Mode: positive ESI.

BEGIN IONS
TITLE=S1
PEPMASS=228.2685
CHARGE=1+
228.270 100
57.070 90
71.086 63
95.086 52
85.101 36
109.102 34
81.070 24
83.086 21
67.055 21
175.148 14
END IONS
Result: The ion is C15H34N+.
Fragment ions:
  m/z 57.070 C4H9+
  m/z 71.086 C5H11+
  m/z 83.086 C6H11+
  m/z 85.101 C6H13+
  m/z 228.270 precursor

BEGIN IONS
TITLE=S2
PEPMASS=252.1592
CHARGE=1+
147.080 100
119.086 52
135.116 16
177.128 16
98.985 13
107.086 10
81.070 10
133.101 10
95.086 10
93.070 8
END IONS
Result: Ion C14H22NO3+, likely [M+NH4]+ of C14H18O3; structure open.
Fragment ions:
  m/z 81.070 C6H9+
  m/z 93.070 C7H9+
  m/z 95.086 C7H11+
  m/z 107.086 C8H11+
  m/z 119.086 C9H11+
  m/z 133.101 C10H13+
  m/z 135.116 C10H15+
  m/z 147.080 C10H11O+
  m/z 177.128 C12H17O+ loss of C2H5NO2

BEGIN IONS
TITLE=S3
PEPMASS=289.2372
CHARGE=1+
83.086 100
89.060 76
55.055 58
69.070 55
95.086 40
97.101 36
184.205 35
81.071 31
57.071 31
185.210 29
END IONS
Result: The ion is C16H33O4+.
Fragment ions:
  m/z 55.055 C4H7+
  m/z 57.071 C4H9+
  m/z 69.070 C5H9+
  m/z 81.071 C6H9+
  m/z 83.086 C6H11+
  m/z 95.086 C7H11+
  m/z 97.101 C7H13+

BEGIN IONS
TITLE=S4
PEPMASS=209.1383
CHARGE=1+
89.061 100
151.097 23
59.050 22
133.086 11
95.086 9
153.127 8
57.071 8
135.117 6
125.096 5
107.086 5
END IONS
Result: Ion C9H21O5+, likely [M+H]+ of C9H20O5; structure open.
Fragment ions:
  m/z 57.071 C4H9+
  m/z 59.050 C3H7O+
  m/z 89.061 C4H9O2+
  m/z 95.086 C7H11+
  m/z 107.086 C8H11+
  m/z 125.096 C8H13O+ loss of CH8O4
  m/z 133.086 C6H13O3+ loss of C3H8O2
  m/z 151.097 C6H15O4+ loss of C3H6O

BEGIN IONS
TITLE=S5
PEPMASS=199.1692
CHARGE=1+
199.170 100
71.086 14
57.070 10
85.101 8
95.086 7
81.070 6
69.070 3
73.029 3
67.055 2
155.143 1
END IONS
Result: The ion is C12H23O2+.
Fragment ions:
  m/z 57.070 C4H9+
  m/z 67.055 C5H7+
  m/z 69.070 C5H9+
  m/z 71.086 C5H11+
  m/z 73.029 C3H5O2+
  m/z 81.070 C6H9+
  m/z 85.101 C6H13+
  m/z 95.086 C7H11+
  m/z 155.143 C10H19O+ loss of C2H4O
  m/z 199.170 precursor

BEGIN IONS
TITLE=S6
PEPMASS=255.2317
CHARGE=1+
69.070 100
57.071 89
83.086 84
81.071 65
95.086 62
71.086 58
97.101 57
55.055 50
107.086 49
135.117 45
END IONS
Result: The ion is C16H31O2+.
Fragment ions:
  m/z 55.055 C4H7+
  m/z 57.071 C4H9+
  m/z 69.070 C5H9+
  m/z 71.086 C5H11+
  m/z 81.071 C6H9+
  m/z 83.086 C6H11+
  m/z 95.086 C7H11+
  m/z 97.101 C7H13+
  m/z 107.086 C8H11+
  m/z 135.117 C10H15+

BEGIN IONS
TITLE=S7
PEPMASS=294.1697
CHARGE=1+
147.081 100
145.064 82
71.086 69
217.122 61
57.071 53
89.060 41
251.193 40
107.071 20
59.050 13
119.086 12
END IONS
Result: Ion C16H24NO4+, likely [M+NH4]+ of C16H20O4; structure open.
Fragment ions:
  m/z 57.071 C4H9+
  m/z 59.050 C3H7O+
  m/z 71.086 C5H11+
  m/z 107.071 C4H11O3+
  m/z 119.086 C9H11+
  m/z 147.081 C10H11O+

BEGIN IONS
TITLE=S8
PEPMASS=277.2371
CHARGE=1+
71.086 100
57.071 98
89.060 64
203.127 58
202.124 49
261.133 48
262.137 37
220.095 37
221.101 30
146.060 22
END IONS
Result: The ion is C15H33O4+. This ion alone may not settle the call.
Fragment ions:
  m/z 57.071 C4H9+
  m/z 71.086 C5H11+

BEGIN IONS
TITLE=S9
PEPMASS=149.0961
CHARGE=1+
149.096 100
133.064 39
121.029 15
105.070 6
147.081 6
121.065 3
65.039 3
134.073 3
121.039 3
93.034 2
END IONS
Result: The ion is C10H13O+.
Fragment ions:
  m/z 65.039 C5H5+ loss of C5H8O
  m/z 93.034 C6H5O+ loss of C4H8
  m/z 105.070 C8H9+ loss of C2H4O
  m/z 121.065 C8H9O+ loss of C2H4
  m/z 133.064 C9H9O+ loss of CH4
  m/z 149.096 precursor
Candidates, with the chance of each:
  Mesitaldehyde, Cc1cc(C)c(C=O)c(C)c1 as [M+H]+ (0.22)
  durohydroquinone, Cc1c(C)c(O)c(C)c(C)c1O as [M+H-H2O]+ (0.06)
  something else (0.72)

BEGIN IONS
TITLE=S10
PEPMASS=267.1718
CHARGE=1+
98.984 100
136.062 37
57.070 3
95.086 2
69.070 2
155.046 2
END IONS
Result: Ion C12H28O4P+, likely [M+H]+ of C12H27O4P; structure open.
Fragment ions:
  m/z 98.984 H4O4P+
Candidates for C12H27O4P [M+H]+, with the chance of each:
  Tributyl phosphate, CCCCOP(=O)(OCCCC)OCCCC (0.30)
  Triisobutyl phosphate, CC(C)COP(=O)(OCC(C)C)OCC(C)C (0.05)
  something else (0.65)

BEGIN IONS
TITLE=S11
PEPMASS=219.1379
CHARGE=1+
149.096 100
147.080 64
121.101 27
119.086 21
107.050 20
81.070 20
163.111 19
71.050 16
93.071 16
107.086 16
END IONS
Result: The ion is C14H19O2+.
Fragment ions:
  m/z 71.050 C4H7O+
  m/z 81.070 C6H9+
  m/z 93.071 C7H9+
  m/z 107.050 C7H7O+
  m/z 107.086 C8H11+
  m/z 119.086 C9H11+
  m/z 121.101 C9H13+ loss of C5H6O2
  m/z 147.080 C10H11O+ loss of C4H8O
  m/z 149.096 C10H13O+ loss of C4H6O

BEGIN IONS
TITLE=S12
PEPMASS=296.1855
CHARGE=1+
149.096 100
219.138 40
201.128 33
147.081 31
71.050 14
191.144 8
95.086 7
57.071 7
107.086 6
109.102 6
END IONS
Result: Ion C16H26NO4+, likely [M+NH4]+ of C16H22O4; structure open.
Fragment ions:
  m/z 57.071 C4H9+
  m/z 71.050 C4H7O+
  m/z 95.086 C7H11+
  m/z 107.086 C8H11+
  m/z 109.102 C8H13+
  m/z 147.081 C10H11O+
  m/z 149.096 C10H13O+
  m/z 191.144 C13H19O+
  m/z 201.128 C14H17O+ loss of C2H9NO3
  m/z 219.138 C14H19O2+ loss of C2H7NO2

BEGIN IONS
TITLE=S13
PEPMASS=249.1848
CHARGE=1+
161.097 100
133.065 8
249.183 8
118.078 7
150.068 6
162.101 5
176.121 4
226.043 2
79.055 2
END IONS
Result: The ion is C16H25O2+.
Fragment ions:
  m/z 133.065 C9H9O+
  m/z 161.097 C11H13O+ loss of C5H12O
  m/z 249.183 precursor

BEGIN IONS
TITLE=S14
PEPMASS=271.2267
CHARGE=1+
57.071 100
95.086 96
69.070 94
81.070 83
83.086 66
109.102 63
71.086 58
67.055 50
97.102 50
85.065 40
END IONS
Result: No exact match. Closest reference: FA 18:2;O ([M+H]+ 297.2424), shifted by -26.0157 (-C2H2). Formula C16H30O3, [M+H]+. Likely change: C2H2 fewer. The scaffold is a hypothesis.
Fragment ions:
  m/z 57.071 C4H9+
  m/z 67.055 C5H7+
  m/z 69.070 C5H9+
  m/z 71.086 C5H11+
  m/z 81.070 C6H9+
  m/z 83.086 C6H11+
  m/z 85.065 C5H9O+
  m/z 95.086 C7H11+
  m/z 97.102 C7H13+
  m/z 109.102 C8H13+

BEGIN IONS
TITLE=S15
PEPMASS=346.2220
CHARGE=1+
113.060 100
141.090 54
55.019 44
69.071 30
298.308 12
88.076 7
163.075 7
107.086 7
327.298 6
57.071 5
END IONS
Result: Ion C17H32NO6+, likely [M+NH4]+ of C17H28O6; structure open.
Fragment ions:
  m/z 55.019 C3H3O+
  m/z 57.071 C4H9+
  m/z 69.071 C5H9+
  m/z 107.086 C8H11+
  m/z 113.060 C6H9O2+
  m/z 141.090 C8H13O2+
  m/z 163.075 C10H11O2+

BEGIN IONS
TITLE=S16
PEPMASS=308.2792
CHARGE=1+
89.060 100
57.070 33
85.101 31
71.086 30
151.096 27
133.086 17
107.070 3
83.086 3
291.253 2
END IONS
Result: Ion C16H38NO4+, likely [M+NH4]+ of C16H34O4; structure open.
Fragment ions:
  m/z 57.070 C4H9+
  m/z 71.086 C5H11+
  m/z 85.101 C6H13+
Candidates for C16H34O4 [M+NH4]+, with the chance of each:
  2-[2-(2-decoxyethoxy)ethoxy]ethanol, CCCCCCCCCCOCCOCCOCCO (0.49)
  2-[2-[2-(8-methylnonoxy)ethoxy]ethoxy]ethanol, CC(C)CCCCCCCOCCOCCOCCO (0.14)
  2-[2-[2-(3-methylnonoxy)ethoxy]ethoxy]ethanol, CCCCCCC(C)CCOCCOCCOCCO (0.06)
  2-[2-[2-(7-methylnonoxy)ethoxy]ethoxy]ethanol, CCC(C)CCCCCCOCCOCCOCCO (0.04)
  something else (0.27)

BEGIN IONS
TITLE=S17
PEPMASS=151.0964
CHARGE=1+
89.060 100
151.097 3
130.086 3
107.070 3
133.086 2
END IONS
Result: The ion is C6H15O4+.
Fragment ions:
  m/z 89.060 C4H9O2+ loss of C2H6O2
  m/z 151.097 precursor

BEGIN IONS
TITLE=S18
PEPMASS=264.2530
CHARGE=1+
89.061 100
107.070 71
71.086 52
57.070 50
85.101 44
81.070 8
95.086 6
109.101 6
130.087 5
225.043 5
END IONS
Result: Ion C14H34NO3+, likely [M+NH4]+ of C14H30O3; structure open.
Fragment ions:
  m/z 57.070 C4H9+
  m/z 71.086 C5H11+
  m/z 81.070 C6H9+
  m/z 85.101 C6H13+
  m/z 95.086 C7H11+
  m/z 107.070 C4H11O3+
  m/z 109.101 C8H13+
Candidates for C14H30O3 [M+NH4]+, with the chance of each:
  2-(2-decoxyethoxy)ethanol, CCCCCCCCCCOCCOCCO (0.24)
  2-[2-(8-methylnonoxy)ethoxy]ethanol, CC(C)CCCCCCCOCCOCCO (0.08)
  2-[2-(7-methylnonoxy)ethoxy]ethanol, CCC(C)CCCCCCOCCOCCO (0.04)
  something else (0.64)

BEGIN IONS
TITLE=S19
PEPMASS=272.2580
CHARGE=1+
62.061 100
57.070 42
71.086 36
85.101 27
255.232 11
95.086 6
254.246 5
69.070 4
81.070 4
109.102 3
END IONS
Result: [M+H]+ of Myristoyl Ethanolamide (C16H33NO2); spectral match. CCCCCCCCCCCCCC(=O)NCCO In shorthand, NAE 14:0. The spectrum does not place double bonds or branches.
Fragment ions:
  m/z 57.070 C4H9+
  m/z 62.061 C2H8NO+
  m/z 69.070 C5H9+
  m/z 71.086 C5H11+
  m/z 81.070 C6H9+
  m/z 85.101 C6H13+
  m/z 95.086 C7H11+

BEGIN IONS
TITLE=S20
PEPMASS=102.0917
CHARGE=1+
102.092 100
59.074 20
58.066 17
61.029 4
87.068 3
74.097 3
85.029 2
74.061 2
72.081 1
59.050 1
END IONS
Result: The ion is C5H12NO+.
Fragment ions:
  m/z 58.066 C3H8N+ loss of C2H4O
  m/z 59.050 C3H7O+ loss of C2H5N
  m/z 72.081 C4H10N+ loss of CH2O
  m/z 74.061 C3H8NO+ loss of C2H4
  m/z 74.097 C4H12N+ loss of CO
  m/z 102.092 precursor

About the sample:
Organism listed for the study: Rattus norvegicus
Acquired on: Thermo Q Exactive HF-X Orbitrap
Method: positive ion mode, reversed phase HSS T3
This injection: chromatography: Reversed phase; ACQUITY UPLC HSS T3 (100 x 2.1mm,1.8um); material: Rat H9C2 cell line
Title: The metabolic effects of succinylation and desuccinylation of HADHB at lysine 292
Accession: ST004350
